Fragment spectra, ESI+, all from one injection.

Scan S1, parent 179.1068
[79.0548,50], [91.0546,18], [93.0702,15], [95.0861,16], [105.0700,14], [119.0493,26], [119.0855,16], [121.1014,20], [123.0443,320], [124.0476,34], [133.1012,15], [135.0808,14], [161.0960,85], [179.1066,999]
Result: The ion is C11H15O2+. Confidence 1.00. RT 270 s.
Peak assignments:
179.1066 = C11H15O2+ (precursor)
161.0960 = C11H13O+ (H2O lost)
135.0808 = C9H11O+ (C2H4O lost)
123.0443 = C7H7O2+ (C4H8 lost)
121.1014 = C9H13+ (C2H2O2 lost)
119.0855 = C9H11+ (C2H4O2 lost)
119.0493 = C8H7O+ (C3H8O lost)
105.0700 = C8H9+ (C3H6O2 lost)
95.0861 = C7H11+ (C4H4O2 lost)
93.0702 = C7H9+ (C4H6O2 lost)
91.0546 = C7H7+ (C4H8O2 lost)
79.0548 = C6H7+

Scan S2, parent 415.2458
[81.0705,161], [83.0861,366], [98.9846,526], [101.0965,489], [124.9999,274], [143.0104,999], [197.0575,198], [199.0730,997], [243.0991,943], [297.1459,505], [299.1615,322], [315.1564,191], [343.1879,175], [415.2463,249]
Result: C18H39O8P, [M+H]+: O(CCCC)CCOP(=O)(OCCOCCCC)OCCOCCC(C)O or an isomer (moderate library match). RT 271 s.
Peak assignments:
415.2463 = C18H40O8P+ (precursor)
343.1879 = C14H32O7P+ (C4H8O lost)
315.1564 = C12H28O7P+
299.1615 = C12H28O6P+
297.1459 = C12H26O6P+
243.0991 = C8H20O6P+
199.0730 = C6H16O5P+
197.0575 = C6H14O5P+
143.0104 = C2H8O5P+
124.9999 = C2H6O4P+
101.0965 = C6H13O+
98.9846 = H4O4P+
83.0861 = C6H11+
81.0705 = C6H9+

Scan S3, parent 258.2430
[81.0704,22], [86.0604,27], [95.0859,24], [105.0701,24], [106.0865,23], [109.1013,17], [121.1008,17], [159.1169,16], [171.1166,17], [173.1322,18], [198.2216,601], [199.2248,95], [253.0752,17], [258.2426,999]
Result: Likely formula C15H31NO2 ([M+H]+, ion C15H32NO2+). Class: Carboxylic acids and derivatives. Confidence 0.95. RT 272 s.
Peak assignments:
258.2426 = C15H32NO2+ (precursor)
198.2216 = C13H28N+ (C2H4O2 lost)
86.0604 = C4H8NO+
Chance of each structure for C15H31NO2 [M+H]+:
3-(dodecylamino)propanoic acid, CCCCCCCCCCCCNCCC(=O)O (48%)
other (52%)

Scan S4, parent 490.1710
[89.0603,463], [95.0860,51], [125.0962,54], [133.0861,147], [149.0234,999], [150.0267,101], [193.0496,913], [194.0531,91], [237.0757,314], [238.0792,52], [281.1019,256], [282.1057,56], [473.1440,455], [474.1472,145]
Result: Likely formula C24H24O10 ([M+NH4]+, ion C24H28NO10+). Class: Carboxylic acids and derivatives. Confidence 0.94. RT 275 s.
Peak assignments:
473.1440 = C24H25O10+ (NH3 lost)
281.1019 = C14H17O6+
237.0757 = C12H13O5+
193.0496 = C10H9O4+
149.0234 = C8H5O3+
125.0962 = C8H13O+
95.0860 = C7H11+
89.0603 = C4H9O2+
Chance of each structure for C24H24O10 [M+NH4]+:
O=C1OCCOCCOC(=O)c2ccccc2C(=O)OCCOCCOC(=O)c2ccccc21 (30%)
O=C1OCCOCCOC(=O)c2ccc(cc2)C(=O)OCCOCCOC(=O)c2ccc1cc2 (24%)
other (46%)

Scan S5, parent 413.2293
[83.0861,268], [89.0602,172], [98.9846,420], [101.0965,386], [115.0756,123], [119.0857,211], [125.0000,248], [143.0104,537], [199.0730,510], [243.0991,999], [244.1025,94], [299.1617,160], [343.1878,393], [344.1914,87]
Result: Likely formula C18H37O8P ([M+H]+, ion C18H38O8P+). Class: Organic phosphoric acids and derivatives. Confidence 0.92. RT 283 s.
Peak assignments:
343.1878 = C14H32O7P+ (C4H6O lost)
299.1617 = C12H28O6P+
243.0991 = C8H20O6P+
199.0730 = C6H16O5P+
143.0104 = C2H8O5P+
125.0000 = C2H6O4P+
119.0857 = C9H11+
115.0756 = C6H11O2+
101.0965 = C6H13O+
98.9846 = H4O4P+
89.0602 = C4H9O2+
83.0861 = C6H11+

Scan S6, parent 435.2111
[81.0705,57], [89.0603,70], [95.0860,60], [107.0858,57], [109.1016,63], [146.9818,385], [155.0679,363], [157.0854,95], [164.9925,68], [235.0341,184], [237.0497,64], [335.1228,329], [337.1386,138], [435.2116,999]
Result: Likely formula C18H37O8P ([M+Na]+, ion C18H37NaO8P+). Class: Organic phosphoric acids and derivatives. Confidence 0.96. RT 284 s.
Peak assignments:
435.2116 = C18H37NaO8P+ (precursor)
337.1386 = C12H27NaO7P+ (C6H10O lost)
335.1228 = C12H25NaO7P+
237.0497 = C6H15NaO6P+
235.0341 = C6H13NaO6P+
164.9925 = C2H7NaO5P+
157.0854 = C8H13O3+
155.0679 = C6H12NaO3+
146.9818 = C2H5NaO4P+
109.1016 = C8H13+
107.0858 = C8H11+
95.0860 = C7H11+
89.0603 = C4H9O2+
81.0705 = C6H9+
Chance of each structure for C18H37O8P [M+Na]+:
bis(2-butoxyethyl) 2-(4-oxobutoxy)ethyl phosphate, CCCCOCCOP(=O)(OCCOCCCC)OCCOCCCC=O (43%)
other (57%)

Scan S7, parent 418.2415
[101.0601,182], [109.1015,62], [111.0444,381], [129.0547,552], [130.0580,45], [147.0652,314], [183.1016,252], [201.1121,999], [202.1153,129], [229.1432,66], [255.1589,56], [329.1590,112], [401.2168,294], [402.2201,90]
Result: Tentative: (AA-BD)2 cylic (C20H32O8, [M+NH4]+), O=C1CCCCC(=O)OCCCCOC(=O)CCCCC(=O)OCCCCO1, or a close isomer. RT 286 s.
Peak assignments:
401.2168 = C20H33O8+ (NH3 lost)
255.1589 = C14H23O4+
201.1121 = C10H17O4+
183.1016 = C10H15O3+
147.0652 = C6H11O4+
129.0547 = C6H9O3+
111.0444 = C6H7O2+
101.0601 = C5H9O2+

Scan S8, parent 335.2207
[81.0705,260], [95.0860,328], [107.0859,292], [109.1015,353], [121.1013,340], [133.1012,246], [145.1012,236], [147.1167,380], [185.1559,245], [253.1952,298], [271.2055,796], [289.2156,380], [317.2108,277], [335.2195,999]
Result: Level 3: C20H30O4 | [M+H]+ | C=CC1(C)CC(O)C2(CCC3C(C)(C(=O)O)CCCC3(C)C2=O)C1 or isomer. Compound class: Organic oxygen compounds / Organooxygen compounds. RT 292 s.
Peak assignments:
335.2195 = C20H31O4+ (precursor)
317.2108 = C20H29O3+ (H2O lost)
289.2156 = C19H29O2+ (CH2O2 lost)
271.2055 = C19H27O+ (CH2O2 + H2O lost)
253.1952 = C19H25+ (CH6O4 lost)
147.1167 = C11H15+
145.1012 = C11H13+
121.1013 = C9H13+
109.1015 = C8H13+
107.0859 = C8H11+

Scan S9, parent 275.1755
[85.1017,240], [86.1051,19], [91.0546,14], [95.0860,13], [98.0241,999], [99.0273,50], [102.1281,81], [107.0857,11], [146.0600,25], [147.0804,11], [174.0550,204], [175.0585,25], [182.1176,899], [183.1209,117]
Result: Likely formula C16H22N2O2 ([M+H]+, ion C16H23N2O2+). Class: Benzene and substituted derivatives. Confidence 0.96. RT 292 s.
Peak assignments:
182.1176 = C10H16NO2+ (C6H7N lost)
174.0550 = C10H8NO2+
102.1281 = C6H16N+
98.0241 = C4H4NO2+
85.1017 = C6H13+

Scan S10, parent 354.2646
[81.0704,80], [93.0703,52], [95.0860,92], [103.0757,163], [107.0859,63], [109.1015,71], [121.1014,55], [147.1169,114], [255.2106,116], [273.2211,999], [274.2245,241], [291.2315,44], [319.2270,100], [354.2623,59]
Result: Level 3: related to the [M+NH4]+ ion of 1-Naphthalenepentanoic acid, decahydro-5-(methoxycarbonyl)-beta,5,8a-trimethyl-2-methylene-, C=C1CCC2C(C)(C(=O)OC)CCCC2(C)C1CCC(C)CC(=O)O, with -CH2 (-14.0157 Da). 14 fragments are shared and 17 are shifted. That gives C20H32O4 ([M+NH4]+). Treat the relationship as a lead only. RT 297 s.
Peak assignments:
354.2623 = C20H36NO4+ (precursor)
319.2270 = C20H31O3+ (H2O + NH3 lost)
291.2315 = C19H31O2+ (CH5NO2 lost)
273.2211 = C19H29O+ (CH7NO3 lost)
255.2106 = C19H27+ (CH9NO4 lost)
147.1169 = C11H15+
121.1014 = C9H13+
109.1015 = C8H13+
107.0859 = C8H11+
95.0860 = C7H11+
93.0703 = C7H9+
81.0704 = C6H9+

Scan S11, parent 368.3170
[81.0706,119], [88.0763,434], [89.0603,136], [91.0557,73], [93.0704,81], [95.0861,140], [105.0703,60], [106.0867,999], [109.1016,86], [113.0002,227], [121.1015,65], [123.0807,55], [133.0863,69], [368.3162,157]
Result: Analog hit: FA 18:2 amide of threonine | [M+H]+ | delta -13.9793 | +H2 -O. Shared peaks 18, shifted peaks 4. Formula C22H41NO3, [M+H]+. The link is tentative. RT 300 s.
Peak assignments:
368.3162 = C22H42NO3+ (precursor)
121.1015 = C9H13+
109.1016 = C8H13+
106.0867 = C4H12NO2+
105.0703 = C8H9+
95.0861 = C7H11+
93.0704 = C7H9+
88.0763 = C4H10NO+
81.0706 = C6H9+

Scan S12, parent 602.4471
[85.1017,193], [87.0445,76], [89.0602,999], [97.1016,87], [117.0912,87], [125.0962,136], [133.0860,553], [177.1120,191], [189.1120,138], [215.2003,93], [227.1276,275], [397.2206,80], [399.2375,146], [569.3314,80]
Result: Likely formula C29H60O11 ([M+NH4]+, ion C29H64NO11+). Class: Organooxygen compounds. Confidence 0.99. RT 304 s.
Peak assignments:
227.1276 = C12H19O4+
215.2003 = C13H27O2+
189.1120 = C9H17O4+
177.1120 = C8H17O4+
125.0962 = C8H13O+
117.0912 = C6H13O2+
97.1016 = C7H13+
89.0602 = C4H9O2+
87.0445 = C4H7O2+
85.1017 = C6H13+
Chance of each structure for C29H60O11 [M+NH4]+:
CCCCCCCCCOCCOCCOCCOCCOCCOCCOCCOCCOCCOCCO (49%)
other (51%)

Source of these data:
Listed for the study as a whole: Homo sapiens, environmental samples
Instrument: Orbitrap (Q-Exactive)
Study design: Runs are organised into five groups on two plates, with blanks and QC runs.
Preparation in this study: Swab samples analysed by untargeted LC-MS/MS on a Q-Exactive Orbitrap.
Material: swab
MassIVE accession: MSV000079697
